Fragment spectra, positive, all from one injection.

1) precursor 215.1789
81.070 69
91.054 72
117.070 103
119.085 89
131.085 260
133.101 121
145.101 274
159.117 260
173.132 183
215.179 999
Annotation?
Composition C16H23+; not identified further. May be an in-source fragment. Estimated probability 1.00. Retention time: 15.0 min.

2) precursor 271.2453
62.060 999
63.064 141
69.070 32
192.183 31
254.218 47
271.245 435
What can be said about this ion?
Unknown. Retention time: 15.0 min.

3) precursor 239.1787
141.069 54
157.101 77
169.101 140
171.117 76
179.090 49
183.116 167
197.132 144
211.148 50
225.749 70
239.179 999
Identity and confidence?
Composition C18H23+; not identified further. Estimated probability 0.98. Retention time: 15.0 min.

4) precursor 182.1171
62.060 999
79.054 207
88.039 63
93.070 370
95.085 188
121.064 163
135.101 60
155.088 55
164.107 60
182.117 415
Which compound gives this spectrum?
Composition C10H16NO2+; not identified further. Estimated probability 0.99. Retention time: 15.0 min.

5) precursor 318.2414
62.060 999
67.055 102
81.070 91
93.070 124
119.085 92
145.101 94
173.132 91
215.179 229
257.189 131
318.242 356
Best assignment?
Fragments are those of a N-acylethanolamine. Mass fits NAE 18:5, C20H31NO2, as [M+H]+. Double-bond position and branching are not determined. Retention time: 15.0 min.

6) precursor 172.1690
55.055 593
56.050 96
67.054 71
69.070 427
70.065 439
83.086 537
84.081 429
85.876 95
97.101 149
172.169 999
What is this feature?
C10H22NO+; most likely C10H21NO as [M+H]+. No structure assigned. Estimated probability 0.97. Retention time: 15.0 min.

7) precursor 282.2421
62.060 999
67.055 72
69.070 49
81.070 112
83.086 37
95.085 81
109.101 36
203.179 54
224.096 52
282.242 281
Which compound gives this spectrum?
Fragments are those of a N-acylethanolamine. Mass fits NAE 15:2, C17H31NO2, as [M+H]+. Retention time: 15.1 min.

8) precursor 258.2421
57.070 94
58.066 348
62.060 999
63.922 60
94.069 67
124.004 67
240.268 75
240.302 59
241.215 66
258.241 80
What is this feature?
NAE 13:0, C15H31NO2, [M+H]+; N-acylethanolamine by its class-specific fragments. Retention time: 15.2 min.

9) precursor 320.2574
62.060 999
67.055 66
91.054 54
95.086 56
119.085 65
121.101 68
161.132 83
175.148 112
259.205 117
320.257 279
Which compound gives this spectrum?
N-acylethanolamine; NAE 18:4; C20H33NO2; [M+H]+. Retention time: 15.3 min.

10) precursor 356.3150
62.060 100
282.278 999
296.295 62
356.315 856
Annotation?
Composition C21H42NO3+; not identified further. Estimated probability 0.99. Retention time: 15.3 min.

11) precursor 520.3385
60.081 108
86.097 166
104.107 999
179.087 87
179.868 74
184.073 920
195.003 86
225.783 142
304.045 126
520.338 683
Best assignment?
lysophosphatidylcholine; LPC 18:2; C26H50NO7P; [M+H]+. Retention time: 15.4 min.

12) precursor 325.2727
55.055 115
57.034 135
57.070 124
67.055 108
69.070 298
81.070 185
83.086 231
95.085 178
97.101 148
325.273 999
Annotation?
Composition C20H37O3+; not identified further. May be an in-source fragment. Estimated probability 1.00. Retention time: 15.4 min.

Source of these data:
Study design: Untargeted comparative metabolomics of C. elegans wild type and hacl-1 alpha-oxidation mutants, including citronellic acid supplementation and cyclopropane-lipid-deficient bacterial diet. These runs are pooled samples used for MS/MS acquisition.
Sample metadata: method: positive ionization, MS/MS, C18 HPLC-HRMS; run type: pooled QC
Project: Comparative metabolomics with Metaboseek reveals functions of peroxisomal alpha-oxidation in C. elegans
Keywords: metabolomics, C. elegans, alpha-oxidation, beta-oxidation, peroxisome, comparative
